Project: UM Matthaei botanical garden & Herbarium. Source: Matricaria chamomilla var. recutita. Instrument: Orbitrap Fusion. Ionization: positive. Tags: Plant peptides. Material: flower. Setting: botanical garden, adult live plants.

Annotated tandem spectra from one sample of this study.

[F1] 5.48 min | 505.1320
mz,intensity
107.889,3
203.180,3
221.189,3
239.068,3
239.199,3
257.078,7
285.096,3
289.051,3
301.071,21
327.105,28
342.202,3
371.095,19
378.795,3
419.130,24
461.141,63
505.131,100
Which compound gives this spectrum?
Likely formula C22H26O12 ([M+Na]+, ion C22H26NaO12+). Estimated probability 0.96.

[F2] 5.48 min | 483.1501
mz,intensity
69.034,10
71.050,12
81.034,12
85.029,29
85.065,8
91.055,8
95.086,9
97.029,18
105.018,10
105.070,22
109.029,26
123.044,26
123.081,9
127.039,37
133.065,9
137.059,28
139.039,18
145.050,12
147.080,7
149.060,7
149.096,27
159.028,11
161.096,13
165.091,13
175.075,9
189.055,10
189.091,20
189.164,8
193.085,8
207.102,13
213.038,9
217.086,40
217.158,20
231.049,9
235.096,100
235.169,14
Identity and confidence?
Ion formula C22H27O12+; adduct and structure open. Estimated probability 1.00.

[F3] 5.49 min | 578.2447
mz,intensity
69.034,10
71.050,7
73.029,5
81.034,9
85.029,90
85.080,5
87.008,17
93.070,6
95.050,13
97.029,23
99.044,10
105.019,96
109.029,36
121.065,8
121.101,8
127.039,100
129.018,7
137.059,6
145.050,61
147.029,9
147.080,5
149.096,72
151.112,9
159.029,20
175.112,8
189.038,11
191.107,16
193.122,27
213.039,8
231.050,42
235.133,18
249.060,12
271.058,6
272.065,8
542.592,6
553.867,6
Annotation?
Fragments: 127.039 C6H7O3+, 105.019 C3H5O4+, 85.029 C4H5O2+. Likely formula C25H36O14 ([M+NH4]+, ion C25H40NO14+). Likely class: Organooxygen compounds. Estimated probability 0.96.

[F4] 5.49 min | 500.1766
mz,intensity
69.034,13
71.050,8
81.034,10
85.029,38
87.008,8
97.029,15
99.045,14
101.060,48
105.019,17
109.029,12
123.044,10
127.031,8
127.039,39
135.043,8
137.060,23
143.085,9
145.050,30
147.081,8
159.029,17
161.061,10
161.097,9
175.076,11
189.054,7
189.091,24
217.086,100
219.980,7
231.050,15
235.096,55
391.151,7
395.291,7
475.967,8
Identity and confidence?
Fragment formulas: 235.096 C13H15O4+, 217.086 C13H13O3+, 145.050 C6H9O4+, 127.039 C6H7O3+, 101.060 C5H9O2+, 85.029 C4H5O2+. Likely formula C22H26O12 ([M+NH4]+, ion C22H30NO12+). Estimated probability 0.98.

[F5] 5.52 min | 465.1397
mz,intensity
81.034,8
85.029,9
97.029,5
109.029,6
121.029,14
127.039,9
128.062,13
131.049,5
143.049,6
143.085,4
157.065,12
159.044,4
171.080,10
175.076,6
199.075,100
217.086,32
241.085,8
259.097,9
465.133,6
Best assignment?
Assigned ions: 217.086 C13H13O3+, 199.075 C13H11O2+, 121.029 C7H5O2+. Ion formula C22H25O11+; adduct and structure open. Estimated probability 1.00.

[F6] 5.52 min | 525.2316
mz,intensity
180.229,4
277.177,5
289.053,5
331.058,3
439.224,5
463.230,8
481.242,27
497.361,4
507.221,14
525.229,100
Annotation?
Likely formula C24H38O11 ([M+Na]+, ion C24H38NaO11+). Estimated probability 0.93.

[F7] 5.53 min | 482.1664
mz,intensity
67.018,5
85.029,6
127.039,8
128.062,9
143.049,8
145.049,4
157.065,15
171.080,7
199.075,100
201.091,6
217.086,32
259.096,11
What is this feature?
Assigned ions: 259.096 C15H15O4+, 217.086 C13H13O3+, 199.075 C13H11O2+, 157.065 C11H9O+, 143.049 C10H7O+, 127.039 C6H7O3+. Likely formula C22H24O11 ([M+NH4]+, ion C22H28NO11+). Estimated probability 0.99.

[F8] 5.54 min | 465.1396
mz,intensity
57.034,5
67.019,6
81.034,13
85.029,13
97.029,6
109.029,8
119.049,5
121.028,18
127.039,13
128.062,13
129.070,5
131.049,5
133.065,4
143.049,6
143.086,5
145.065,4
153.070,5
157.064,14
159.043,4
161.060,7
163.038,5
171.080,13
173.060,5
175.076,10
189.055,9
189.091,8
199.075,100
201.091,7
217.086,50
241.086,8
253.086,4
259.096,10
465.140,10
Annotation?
Ion formula C22H25O11+; adduct and structure open. Estimated probability 1.00.

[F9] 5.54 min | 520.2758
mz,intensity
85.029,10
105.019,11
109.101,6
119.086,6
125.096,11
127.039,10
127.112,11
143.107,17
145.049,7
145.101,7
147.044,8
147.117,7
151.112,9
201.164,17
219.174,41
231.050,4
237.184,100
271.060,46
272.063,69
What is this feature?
Assigned ions: 271.060 C15H11O5+, 237.184 C15H25O2+, 219.174 C15H23O+. Likely formula C24H38O11 ([M+NH4]+, ion C24H42NO11+). Estimated probability 0.98.

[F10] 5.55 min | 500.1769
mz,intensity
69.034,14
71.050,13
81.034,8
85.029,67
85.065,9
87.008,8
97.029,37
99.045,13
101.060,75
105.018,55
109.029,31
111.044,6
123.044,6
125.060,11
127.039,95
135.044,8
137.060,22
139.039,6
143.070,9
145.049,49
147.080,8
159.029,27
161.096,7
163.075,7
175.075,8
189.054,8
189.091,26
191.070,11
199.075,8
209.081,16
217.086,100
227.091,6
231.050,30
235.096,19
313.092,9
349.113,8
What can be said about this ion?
Fragment formulas: 217.086 C13H13O3+, 127.039 C6H7O3+, 101.060 C5H9O2+, 85.029 C4H5O2+. Likely formula C22H26O12 ([M+NH4]+, ion C22H30NO12+). Estimated probability 0.97.

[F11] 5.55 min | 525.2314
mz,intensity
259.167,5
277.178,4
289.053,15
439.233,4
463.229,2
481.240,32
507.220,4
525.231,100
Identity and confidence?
Likely formula C24H38O11 ([M+Na]+, ion C24H38NaO11+). Estimated probability 0.91.

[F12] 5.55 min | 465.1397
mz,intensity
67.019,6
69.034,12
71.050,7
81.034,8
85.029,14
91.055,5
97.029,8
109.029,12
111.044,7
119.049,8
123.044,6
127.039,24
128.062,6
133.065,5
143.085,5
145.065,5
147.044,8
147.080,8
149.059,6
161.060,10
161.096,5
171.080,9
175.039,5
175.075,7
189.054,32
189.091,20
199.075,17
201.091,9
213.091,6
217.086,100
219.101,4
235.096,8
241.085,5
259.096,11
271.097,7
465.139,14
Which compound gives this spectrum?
Peaks explained: 217.086 C13H13O3+, 189.091 C12H13O2+, 189.054 C11H9O3+, 127.039 C6H7O3+. Ion formula C22H25O11+; adduct and structure open. Estimated probability 0.99.

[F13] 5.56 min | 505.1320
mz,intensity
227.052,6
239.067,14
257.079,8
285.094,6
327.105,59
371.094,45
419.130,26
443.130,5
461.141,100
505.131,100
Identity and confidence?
Assigned ions: 461.141 C21H26NaO10+, 419.130 C19H24NaO9+, 371.094 C14H20NaO10+, 327.105 C13H20NaO8+, 257.079 C13H14NaO4+, 239.067 C13H12NaO3+. Likely formula C22H26O12 ([M+Na]+, ion C22H26NaO12+). Estimated probability 0.99.

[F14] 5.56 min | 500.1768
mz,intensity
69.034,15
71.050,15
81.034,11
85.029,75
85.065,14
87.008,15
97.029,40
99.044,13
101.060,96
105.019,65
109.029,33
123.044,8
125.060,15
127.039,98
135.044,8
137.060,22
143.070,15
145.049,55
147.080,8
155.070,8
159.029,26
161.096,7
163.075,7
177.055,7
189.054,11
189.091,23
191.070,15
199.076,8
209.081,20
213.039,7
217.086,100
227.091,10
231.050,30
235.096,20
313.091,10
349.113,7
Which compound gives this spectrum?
Assigned ions: 217.086 C13H13O3+, 127.039 C6H7O3+, 101.060 C5H9O2+. Likely formula C22H26O12 ([M+NH4]+, ion C22H30NO12+). Estimated probability 0.98.

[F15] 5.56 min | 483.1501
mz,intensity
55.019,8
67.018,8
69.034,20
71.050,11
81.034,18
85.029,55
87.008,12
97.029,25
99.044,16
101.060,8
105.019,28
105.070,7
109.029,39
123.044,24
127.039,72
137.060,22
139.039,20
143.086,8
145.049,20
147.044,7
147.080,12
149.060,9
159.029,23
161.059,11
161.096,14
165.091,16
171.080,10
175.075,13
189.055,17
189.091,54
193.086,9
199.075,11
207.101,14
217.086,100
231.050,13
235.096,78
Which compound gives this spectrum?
Main product ions: 235.096 C13H15O4+, 217.086 C13H13O3+, 189.091 C12H13O2+, 127.039 C6H7O3+, 109.029 C6H5O2+, 85.029 C4H5O2+. Ion formula C22H27O12+; adduct and structure open. Estimated probability 1.00.

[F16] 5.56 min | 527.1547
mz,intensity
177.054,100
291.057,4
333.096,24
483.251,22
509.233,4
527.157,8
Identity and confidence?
Main product ions: 333.096 C17H17O7+, 177.054 C10H9O3+. Ion formula C27H27O11+; adduct and structure open. Estimated probability 0.97.
Ranked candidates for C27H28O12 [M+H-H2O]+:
- 0.15 4,5-Diferuloylquinic acid, COc1cc(C=CC(=O)OC2CC(O)(C(=O)O)CC(O)C2OC(=O)C=Cc2ccc(O)c(OC)c2)ccc1O
- 0.85 none of these

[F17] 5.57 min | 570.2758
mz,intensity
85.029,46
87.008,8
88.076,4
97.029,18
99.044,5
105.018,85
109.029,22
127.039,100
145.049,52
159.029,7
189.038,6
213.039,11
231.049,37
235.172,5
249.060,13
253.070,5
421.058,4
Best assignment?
Fragments: 145.049 C6H9O4+, 127.039 C6H7O3+, 105.018 C3H5O4+, 85.029 C4H5O2+. Likely formula C24H40O14 ([M+NH4]+, ion C24H44NO14+). Estimated probability 0.99.

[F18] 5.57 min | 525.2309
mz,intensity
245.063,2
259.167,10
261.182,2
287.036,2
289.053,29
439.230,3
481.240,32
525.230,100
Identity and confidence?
Likely formula C24H38O11 ([M+Na]+, ion C24H38NaO11+). Estimated probability 0.93.
